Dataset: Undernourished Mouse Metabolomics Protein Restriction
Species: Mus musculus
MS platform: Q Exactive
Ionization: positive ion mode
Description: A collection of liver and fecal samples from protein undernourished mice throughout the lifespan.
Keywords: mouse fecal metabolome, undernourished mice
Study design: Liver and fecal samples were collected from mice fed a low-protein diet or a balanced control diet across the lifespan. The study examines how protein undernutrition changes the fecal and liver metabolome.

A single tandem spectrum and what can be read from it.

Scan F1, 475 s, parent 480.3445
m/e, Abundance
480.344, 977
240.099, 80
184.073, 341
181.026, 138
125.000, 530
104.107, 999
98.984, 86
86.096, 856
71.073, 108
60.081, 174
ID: Ion formula C24H51NO6P+; adduct and structure open.
Assigned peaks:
  480.344: C24H51NO6P+ precursor
  240.099: C8H19NO5P+
  184.073: C5H15NO4P+
  181.026: C5H10O5P+
  125.000: C2H6O4P+
  104.107: C5H14NO+
  98.984: H4O4P+
  86.096: C5H12N+
  60.081: C3H10N+
